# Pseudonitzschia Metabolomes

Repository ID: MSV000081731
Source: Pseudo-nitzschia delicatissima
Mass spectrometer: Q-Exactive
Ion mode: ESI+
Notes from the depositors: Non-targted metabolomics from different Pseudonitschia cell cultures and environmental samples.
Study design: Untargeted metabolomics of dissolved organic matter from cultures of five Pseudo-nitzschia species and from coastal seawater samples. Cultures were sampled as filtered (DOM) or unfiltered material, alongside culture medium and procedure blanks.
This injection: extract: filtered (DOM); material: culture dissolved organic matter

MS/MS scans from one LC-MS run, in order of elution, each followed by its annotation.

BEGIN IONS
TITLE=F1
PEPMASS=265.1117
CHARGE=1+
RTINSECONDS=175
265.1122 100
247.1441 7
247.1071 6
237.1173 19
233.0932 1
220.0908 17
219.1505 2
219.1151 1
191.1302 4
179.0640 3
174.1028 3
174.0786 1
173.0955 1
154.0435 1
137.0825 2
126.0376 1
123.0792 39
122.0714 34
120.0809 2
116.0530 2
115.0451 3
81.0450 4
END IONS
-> The ion is C12H17N4OS+. Confidence 0.93.
Assigned peaks: 265.1122: C12H17N4OS+ (precursor); 237.1173: C11H17N4S+; 220.0908: C11H14N3S+; 191.1302: C10H15N4+; 179.0640: C9H11N2S+; 174.1028: C10H12N3+; 137.0825: C6H9N4+; 123.0792: C6H9N3+•; 122.0714: C6H8N3+; 120.0809: C8H10N+; 116.0530: C5H10NS+; 81.0450: C4H5N2+

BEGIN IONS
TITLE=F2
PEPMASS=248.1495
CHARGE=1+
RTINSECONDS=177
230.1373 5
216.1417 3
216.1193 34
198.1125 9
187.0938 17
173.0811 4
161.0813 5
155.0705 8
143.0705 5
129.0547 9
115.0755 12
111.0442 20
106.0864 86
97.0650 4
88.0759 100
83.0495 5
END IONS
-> C11H22NO5+; most likely C11H21NO5 as [M+H]+. No structure assigned. Confidence 1.00.
Assigned peaks: 198.1125: C10H16NO3+; 173.0811: C8H13O4+; 161.0813: C7H13O4+; 155.0705: C8H11O3+; 143.0705: C7H11O3+; 129.0547: C6H9O3+; 115.0755: C6H11O2+; 111.0442: C6H7O2+; 106.0864: C4H12NO2+; 88.0759: C4H10NO+; 83.0495: C5H7O+
Chance of each structure for C11H21NO5 [M+H]+: 7-[bis(2-hydroxyethyl)amino]-7-oxoheptanoic acid, O=C(O)CCCCCC(=O)N(CCO)CCO (0.08); O=C(O)CCCCCC(=O)OCCNCCO (in silico) (0.06); something else (0.86)

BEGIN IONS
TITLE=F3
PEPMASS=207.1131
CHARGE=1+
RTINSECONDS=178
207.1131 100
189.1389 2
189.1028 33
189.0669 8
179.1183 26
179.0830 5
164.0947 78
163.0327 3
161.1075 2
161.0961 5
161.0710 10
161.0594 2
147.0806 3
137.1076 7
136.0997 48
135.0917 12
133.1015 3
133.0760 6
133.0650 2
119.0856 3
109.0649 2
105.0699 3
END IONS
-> C11H15N2O2+; most likely C11H14N2O2 as [M+H]+. No structure assigned. Confidence 0.87.
Assigned peaks: 207.1131: C11H15N2O2+ (precursor); 189.1028: C11H13N2O+; 179.1183: C10H15N2O+; 164.0947: C9H12N2O+•; 161.0710: C9H9N2O+; 137.1076: C8H13N2+; 136.0997: C8H12N2+•; 135.0917: C8H11N2+; 133.0760: C8H9N2+; 105.0699: C8H9+

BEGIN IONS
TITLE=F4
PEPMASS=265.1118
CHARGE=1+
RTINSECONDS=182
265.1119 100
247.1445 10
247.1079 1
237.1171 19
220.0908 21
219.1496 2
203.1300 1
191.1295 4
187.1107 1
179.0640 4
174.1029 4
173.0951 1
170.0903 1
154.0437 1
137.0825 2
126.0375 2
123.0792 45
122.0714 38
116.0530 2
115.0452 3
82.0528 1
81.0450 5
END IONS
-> The ion is C12H17N4OS+. Confidence 0.93.
Assigned peaks: 265.1119: C12H17N4OS+ (precursor); 237.1171: C11H17N4S+; 220.0908: C11H14N3S+; 191.1295: C10H15N4+; 179.0640: C9H11N2S+; 174.1029: C10H12N3+; 137.0825: C6H9N4+; 126.0375: C6H8NS+; 123.0792: C6H9N3+•; 122.0714: C6H8N3+; 116.0530: C5H10NS+; 81.0450: C4H5N2+

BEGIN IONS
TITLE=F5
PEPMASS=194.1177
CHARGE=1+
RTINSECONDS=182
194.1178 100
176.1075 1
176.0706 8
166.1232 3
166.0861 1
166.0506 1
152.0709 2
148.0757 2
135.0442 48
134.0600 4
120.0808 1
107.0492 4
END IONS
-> The ion is C11H16NO2+. Confidence 1.00.
Assigned peaks: 194.1178: C11H16NO2+ (precursor); 166.1232: C10H16NO+; 152.0709: C8H10NO2+; 148.0757: C9H10NO+; 135.0442: C8H7O2+; 134.0600: C8H8NO+; 107.0492: C7H7O+

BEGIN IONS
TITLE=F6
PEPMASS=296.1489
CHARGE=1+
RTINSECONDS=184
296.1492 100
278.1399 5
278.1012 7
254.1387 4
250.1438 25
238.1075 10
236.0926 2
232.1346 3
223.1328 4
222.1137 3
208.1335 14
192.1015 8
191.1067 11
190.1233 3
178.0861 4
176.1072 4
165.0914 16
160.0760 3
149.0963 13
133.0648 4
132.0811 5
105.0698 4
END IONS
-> C15H22NO5+; most likely C15H21NO5 as [M+H]+. No structure assigned. Confidence 0.89.
Assigned peaks: 296.1492: C15H22NO5+ (precursor); 278.1399: C15H20NO4+; 254.1387: C13H20NO4+; 250.1438: C14H20NO3+; 238.1075: C12H16NO4+; 236.0926: C12H14NO4+; 223.1328: C13H19O3+; 222.1137: C12H16NO3+; 208.1335: C12H18NO2+; 192.1015: C11H14NO2+; 191.1067: C12H15O2+; 190.1233: C12H16NO+; 178.0861: C10H12NO2+; 176.1072: C11H14NO+; 165.0914: C10H13O2+; 160.0760: C10H10NO+; 149.0963: C10H13O+; 133.0648: C9H9O+; 132.0811: C9H10N+; 105.0698: C8H9+

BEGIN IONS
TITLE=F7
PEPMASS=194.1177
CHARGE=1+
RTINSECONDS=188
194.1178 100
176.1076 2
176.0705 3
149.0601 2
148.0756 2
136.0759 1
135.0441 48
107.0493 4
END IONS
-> The ion is C11H16NO2+. Confidence 1.00.
Assigned peaks: 194.1178: C11H16NO2+ (precursor); 148.0756: C9H10NO+; 135.0441: C8H7O2+; 107.0493: C7H7O+

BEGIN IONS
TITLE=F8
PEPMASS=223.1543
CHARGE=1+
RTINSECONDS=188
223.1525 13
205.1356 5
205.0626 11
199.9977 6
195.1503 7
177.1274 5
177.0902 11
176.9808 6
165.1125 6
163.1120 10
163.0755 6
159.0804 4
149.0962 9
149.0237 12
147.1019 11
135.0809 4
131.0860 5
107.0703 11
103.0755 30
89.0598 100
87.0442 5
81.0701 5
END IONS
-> C10H23O5+; most likely C10H22O5 as [M+H]+. No structure assigned. Class: Organooxygen compounds. Confidence 0.96.
Assigned peaks: 223.1525: C10H23O5+ (precursor); 165.1125: C7H17O4+; 147.1019: C7H15O3+; 135.0809: C9H11O+; 107.0703: C4H11O3+; 103.0755: C5H11O2+; 89.0598: C4H9O2+; 87.0442: C4H7O2+; 81.0701: C6H9+
Chance of each structure for C10H22O5 [M+H]+: CC(O)COC(C)COCCOCCO (in silico) (0.16); 2-[2-[2-(2-hydroxyethoxy)ethoxy]propoxy]propan-1-ol, CC(CO)OCC(C)OCCOCCO (0.08); CC(CO)OC(C)COCCOCCO (in silico) (0.03); something else (0.73)

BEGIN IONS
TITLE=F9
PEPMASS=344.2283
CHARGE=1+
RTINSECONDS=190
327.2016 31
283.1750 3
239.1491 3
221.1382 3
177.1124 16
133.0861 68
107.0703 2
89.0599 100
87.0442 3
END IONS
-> [M+NH4]+ of C14H30O8: heptaethylene glycol, OCCOCCOCCOCCOCCOCCOCCO. Class: Organooxygen compounds. Confidence 0.96.
Assigned peaks: 327.2016: C14H31O8+; 177.1124: C8H17O4+ from *CCOCCOCCOCCO; 133.0861: C6H13O3+ from *CCOCCOCCO; 89.0599: C4H9O2+ from *CCOCCO
Chance of each structure for C14H30O8 [M+NH4]+: heptaethylene glycol, OCCOCCOCCOCCOCCOCCOCCO (0.96); something else (0.04)

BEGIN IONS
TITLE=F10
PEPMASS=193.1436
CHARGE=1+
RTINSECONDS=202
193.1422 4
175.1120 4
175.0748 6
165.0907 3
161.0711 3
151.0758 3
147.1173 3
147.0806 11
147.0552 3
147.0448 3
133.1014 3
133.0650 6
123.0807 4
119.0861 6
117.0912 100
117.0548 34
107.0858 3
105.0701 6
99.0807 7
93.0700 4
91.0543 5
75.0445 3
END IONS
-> C9H21O4+; most likely C9H20O4 as [M+H]+. No structure assigned. Confidence 0.94.
Assigned peaks: 193.1422: C9H21O4+ (precursor); 117.0912: C6H13O2+; 105.0701: C8H9+; 99.0807: C6H11O+; 91.0543: C7H7+

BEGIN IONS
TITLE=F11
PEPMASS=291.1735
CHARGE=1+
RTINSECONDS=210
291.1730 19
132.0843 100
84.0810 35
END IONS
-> C13H27N2O3S+; most likely C13H26N2O3S as [M+H]+. No structure assigned. Class: Carboxylic acids and derivatives. Confidence 0.99.
Assigned peaks: 291.1730: C13H27N2O3S+ (precursor); 132.0843: C6H14NS+; 84.0810: C5H10N+

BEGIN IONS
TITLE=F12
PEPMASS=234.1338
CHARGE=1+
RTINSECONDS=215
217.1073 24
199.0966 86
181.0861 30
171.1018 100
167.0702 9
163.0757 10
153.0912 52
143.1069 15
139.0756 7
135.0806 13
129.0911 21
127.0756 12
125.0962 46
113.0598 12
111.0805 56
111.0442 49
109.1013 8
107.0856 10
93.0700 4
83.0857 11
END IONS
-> C10H20NO5+; most likely C10H16O5 as [M+NH4]+. No structure assigned. Confidence 0.99.
Assigned peaks: 217.1073: C10H17O5+; 199.0966: C10H15O4+; 181.0861: C10H13O3+; 171.1018: C9H15O3+; 167.0702: C9H11O3+; 163.0757: C10H11O2+; 153.0912: C9H13O2+; 143.1069: C8H15O2+; 139.0756: C8H11O2+; 135.0806: C9H11O+; 129.0911: C7H13O2+; 127.0756: C7H11O2+; 125.0962: C8H13O+; 113.0598: C6H9O2+; 111.0805: C7H11O+; 111.0442: C6H7O2+; 109.1013: C8H13+; 107.0856: C8H11+; 93.0700: C7H9+; 83.0857: C6H11+

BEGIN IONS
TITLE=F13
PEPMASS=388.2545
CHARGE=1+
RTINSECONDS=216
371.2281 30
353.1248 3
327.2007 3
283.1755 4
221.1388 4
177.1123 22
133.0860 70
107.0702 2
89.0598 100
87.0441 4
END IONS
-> [M+NH4]+ of C16H34O9: Octaethylene glycol, OCCOCCOCCOCCOCCOCCOCCOCCO. Class: Organooxygen compounds. Confidence 0.91.
Assigned peaks: 371.2281: C16H35O9+; 177.1123: C8H17O4+ from *CCOCCOCCOCCO; 133.0860: C6H13O3+ from *CCOCCOCCO; 89.0598: C4H9O2+ from *CCOCCO
Chance of each structure for C16H34O9 [M+NH4]+: Octaethylene glycol, OCCOCCOCCOCCOCCOCCOCCOCCO (0.91); something else (0.09)

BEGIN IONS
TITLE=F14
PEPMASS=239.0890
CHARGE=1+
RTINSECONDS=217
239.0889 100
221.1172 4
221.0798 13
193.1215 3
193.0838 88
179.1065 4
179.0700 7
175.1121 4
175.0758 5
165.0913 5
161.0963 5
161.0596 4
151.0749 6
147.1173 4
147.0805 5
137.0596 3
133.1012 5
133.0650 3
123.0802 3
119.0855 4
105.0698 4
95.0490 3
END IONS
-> C10H16NaO5+; most likely C10H16O5 as [M+Na]+. No structure assigned. Confidence 0.90.
Assigned peaks: 239.0889: C10H16NaO5+ (precursor); 193.0838: C9H14NaO3+; 179.0700: C10H11O3+; 165.0913: C10H13O2+; 161.0596: C10H9O2+; 151.0749: C9H11O2+; 147.0805: C10H11O+; 119.0855: C9H11+; 105.0698: C8H9+

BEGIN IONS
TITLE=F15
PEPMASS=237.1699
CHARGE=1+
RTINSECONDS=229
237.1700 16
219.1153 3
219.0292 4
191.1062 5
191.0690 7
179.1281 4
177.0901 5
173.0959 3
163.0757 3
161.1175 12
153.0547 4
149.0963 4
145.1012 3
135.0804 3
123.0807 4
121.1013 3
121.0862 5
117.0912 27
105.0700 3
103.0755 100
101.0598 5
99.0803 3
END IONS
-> C11H25O5+; most likely C11H24O5 as [M+H]+. No structure assigned. Class: Organooxygen compounds. Confidence 0.97.
Assigned peaks: 237.1700: C11H25O5+ (precursor); 161.1175: C8H17O3+; 149.0963: C10H13O+; 121.0862: C5H13O3+; 117.0912: C6H13O2+; 103.0755: C5H11O2+; 101.0598: C5H9O2+

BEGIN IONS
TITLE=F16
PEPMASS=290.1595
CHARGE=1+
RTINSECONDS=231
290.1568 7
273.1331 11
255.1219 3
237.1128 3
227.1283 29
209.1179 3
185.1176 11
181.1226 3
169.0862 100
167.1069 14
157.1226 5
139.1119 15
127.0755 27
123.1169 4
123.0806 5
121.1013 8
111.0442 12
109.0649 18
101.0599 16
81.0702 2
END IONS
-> The ion is C13H24NO6+. Confidence 0.99.
Assigned peaks: 290.1568: C13H24NO6+ (precursor); 273.1331: C13H21O6+; 227.1283: C12H19O4+; 185.1176: C10H17O3+; 169.0862: C9H13O3+; 167.1069: C10H15O2+; 157.1226: C9H17O2+; 139.1119: C9H15O+; 127.0755: C7H11O2+; 123.0806: C8H11O+; 121.1013: C9H13+; 111.0442: C6H7O2+; 109.0649: C7H9O+; 101.0599: C5H9O2+

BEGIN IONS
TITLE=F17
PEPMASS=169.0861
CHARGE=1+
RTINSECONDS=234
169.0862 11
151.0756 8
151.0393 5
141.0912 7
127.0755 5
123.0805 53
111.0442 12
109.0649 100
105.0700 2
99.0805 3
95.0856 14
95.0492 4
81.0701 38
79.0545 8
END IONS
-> The ion is C9H13O3+. Confidence 1.00.
Assigned peaks: 169.0862: C9H13O3+ (precursor); 151.0756: C9H11O2+; 141.0912: C8H13O2+; 127.0755: C7H11O2+; 123.0805: C8H11O+; 111.0442: C6H7O2+; 109.0649: C7H9O+; 95.0856: C7H11+; 81.0701: C6H9+; 79.0545: C6H7+

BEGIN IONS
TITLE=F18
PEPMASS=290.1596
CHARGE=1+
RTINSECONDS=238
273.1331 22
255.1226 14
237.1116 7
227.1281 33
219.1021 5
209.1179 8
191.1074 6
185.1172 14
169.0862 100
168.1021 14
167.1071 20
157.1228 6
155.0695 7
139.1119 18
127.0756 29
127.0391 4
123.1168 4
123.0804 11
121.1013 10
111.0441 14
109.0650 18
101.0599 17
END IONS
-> C13H24NO6+; most likely C13H20O6 as [M+NH4]+. No structure assigned. Confidence 0.91.
Assigned peaks: 273.1331: C13H21O6+; 255.1226: C13H19O5+; 237.1116: C13H17O4+; 227.1281: C12H19O4+; 219.1021: C13H15O3+; 209.1179: C12H17O3+; 191.1074: C12H15O2+; 185.1172: C10H17O3+; 169.0862: C9H13O3+; 168.1021: C9H14NO2+; 167.1071: C10H15O2+; 157.1228: C9H17O2+; 155.0695: C8H11O3+; 139.1119: C9H15O+; 127.0756: C7H11O2+; 127.0391: C6H7O3+; 123.0804: C8H11O+; 121.1013: C9H13+; 111.0441: C6H7O2+; 109.0650: C7H9O+; 101.0599: C5H9O2+
Chance of each structure for C13H20O6 [M+NH4]+: 6,8-dioxotridecanedioic acid, O=C(O)CCCCC(=O)CC(=O)CCCCC(=O)O (0.05); CCC1CC(=O)OC(C)CC(=O)OC(C)CC(=O)O1 (0.03); CC(C)(CC(=O)CC(=O)CC(C)(C)C(=O)O)C(=O)O (in silico) (0.03); something else (0.89)

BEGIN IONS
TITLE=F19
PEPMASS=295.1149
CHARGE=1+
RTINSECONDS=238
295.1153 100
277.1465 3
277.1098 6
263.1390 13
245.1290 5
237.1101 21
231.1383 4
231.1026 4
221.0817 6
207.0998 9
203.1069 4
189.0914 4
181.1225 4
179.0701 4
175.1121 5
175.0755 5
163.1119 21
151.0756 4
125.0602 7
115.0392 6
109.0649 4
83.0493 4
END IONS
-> The ion is C13H20NaO6+. Another ion of the same compound would help confirm this. Confidence 0.94.
Assigned peaks: 295.1153: C13H20NaO6+ (precursor); 237.1101: C11H18NaO4+; 221.0817: C12H13O4+; 207.0998: C10H16NaO3+; 203.1069: C13H15O2+; 189.0914: C12H13O2+; 181.1225: C11H17O2+; 179.0701: C10H11O3+; 175.1121: C12H15O+; 175.0755: C11H11O2+; 163.1119: C11H15O+; 151.0756: C9H11O2+; 125.0602: C7H9O2+; 115.0392: C5H7O3+; 109.0649: C7H9O+; 83.0493: C5H7O+

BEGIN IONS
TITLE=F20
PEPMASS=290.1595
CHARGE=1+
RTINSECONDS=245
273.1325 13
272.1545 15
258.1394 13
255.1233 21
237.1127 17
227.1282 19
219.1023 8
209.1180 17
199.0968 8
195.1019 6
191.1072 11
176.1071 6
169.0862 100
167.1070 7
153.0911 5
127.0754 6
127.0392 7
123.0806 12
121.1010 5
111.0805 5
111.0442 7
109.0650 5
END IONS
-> C13H24NO6+; most likely C13H20O6 as [M+NH4]+. No structure assigned. Confidence 0.97.
Assigned peaks: 273.1325: C13H21O6+; 255.1233: C13H19O5+; 237.1127: C13H17O4+; 227.1282: C12H19O4+; 219.1023: C13H15O3+; 209.1180: C12H17O3+; 199.0968: C10H15O4+; 195.1019: C11H15O3+; 191.1072: C12H15O2+; 176.1071: C11H14NO+; 169.0862: C9H13O3+; 167.1070: C10H15O2+; 153.0911: C9H13O2+; 127.0754: C7H11O2+; 127.0392: C6H7O3+; 123.0806: C8H11O+; 121.1010: C9H13+; 111.0805: C7H11O+; 111.0442: C6H7O2+; 109.0650: C7H9O+

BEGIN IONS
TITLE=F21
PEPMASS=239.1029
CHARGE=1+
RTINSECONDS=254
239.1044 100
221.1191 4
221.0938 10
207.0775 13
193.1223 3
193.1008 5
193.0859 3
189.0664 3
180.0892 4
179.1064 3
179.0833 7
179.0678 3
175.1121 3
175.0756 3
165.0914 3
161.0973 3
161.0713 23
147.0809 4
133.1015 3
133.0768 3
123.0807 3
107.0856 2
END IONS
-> C11H15N2O4+; most likely C11H14N2O4 as [M+H]+. No structure assigned. Confidence 0.91.
Assigned peaks: 239.1044: C11H15N2O4+ (precursor); 207.0775: C10H11N2O3+; 189.0664: C10H9N2O2+; 165.0914: C10H13O2+; 161.0713: C9H9N2O+; 147.0809: C10H11O+; 133.1015: C10H13+; 133.0768: C8H9N2+; 123.0807: C8H11O+; 107.0856: C8H11+
Chance of each structure for C11H14N2O4 [M+H]+: 3-[5-(3-methoxy-3-oxopropyl)pyrazin-2-yl]propanoic acid, COC(=O)CCc1cnc(CCC(=O)O)cn1 (0.27); something else (0.73)

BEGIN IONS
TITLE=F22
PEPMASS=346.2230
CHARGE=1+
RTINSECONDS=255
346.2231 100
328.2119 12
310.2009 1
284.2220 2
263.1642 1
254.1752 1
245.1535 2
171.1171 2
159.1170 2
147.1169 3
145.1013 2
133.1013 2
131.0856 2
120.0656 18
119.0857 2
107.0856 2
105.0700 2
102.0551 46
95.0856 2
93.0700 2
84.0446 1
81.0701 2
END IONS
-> C17H32NO6+; most likely C17H31NO6 as [M+H]+. No structure assigned. Confidence 0.75.
Assigned peaks: 346.2231: C17H32NO6+ (precursor); 328.2119: C17H30NO5+; 147.1169: C11H15+; 133.1013: C10H13+; 120.0656: C4H10NO3+; 119.0857: C9H11+; 107.0856: C8H11+; 105.0700: C8H9+; 102.0551: C4H8NO2+; 95.0856: C7H11+; 93.0700: C7H9+; 81.0701: C6H9+

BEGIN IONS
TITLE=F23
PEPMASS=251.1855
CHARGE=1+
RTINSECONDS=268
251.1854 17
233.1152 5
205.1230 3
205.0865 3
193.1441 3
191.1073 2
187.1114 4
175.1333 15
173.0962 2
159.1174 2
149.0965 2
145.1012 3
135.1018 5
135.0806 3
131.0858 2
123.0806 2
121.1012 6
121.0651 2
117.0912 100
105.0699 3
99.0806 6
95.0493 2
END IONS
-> C12H27O5+; most likely C12H26O5 as [M+H]+. No structure assigned. Class: Organooxygen compounds. Confidence 0.99.
Assigned peaks: 251.1854: C12H27O5+ (precursor); 175.1333: C9H19O3+; 135.1018: C6H15O3+; 121.1012: C9H13+; 117.0912: C6H13O2+; 99.0806: C6H11O+

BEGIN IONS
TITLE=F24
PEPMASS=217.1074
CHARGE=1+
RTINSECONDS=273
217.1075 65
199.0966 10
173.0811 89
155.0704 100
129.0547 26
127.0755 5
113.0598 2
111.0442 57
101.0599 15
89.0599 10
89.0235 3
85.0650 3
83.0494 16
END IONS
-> The ion is C10H17O5+. Confidence 0.99.
Assigned peaks: 217.1075: C10H17O5+ (precursor); 199.0966: C10H15O4+; 173.0811: C8H13O4+; 155.0704: C8H11O3+; 129.0547: C6H9O3+; 127.0755: C7H11O2+; 111.0442: C6H7O2+; 101.0599: C5H9O2+; 89.0599: C4H9O2+; 83.0494: C5H7O+

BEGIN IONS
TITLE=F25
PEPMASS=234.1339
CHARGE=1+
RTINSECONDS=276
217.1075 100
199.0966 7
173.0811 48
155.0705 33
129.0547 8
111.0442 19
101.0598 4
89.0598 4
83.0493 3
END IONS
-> The ion is C10H20NO5+. Confidence 1.00.
Assigned peaks: 217.1075: C10H17O5+; 199.0966: C10H15O4+; 173.0811: C8H13O4+; 155.0705: C8H11O3+; 129.0547: C6H9O3+; 111.0442: C6H7O2+
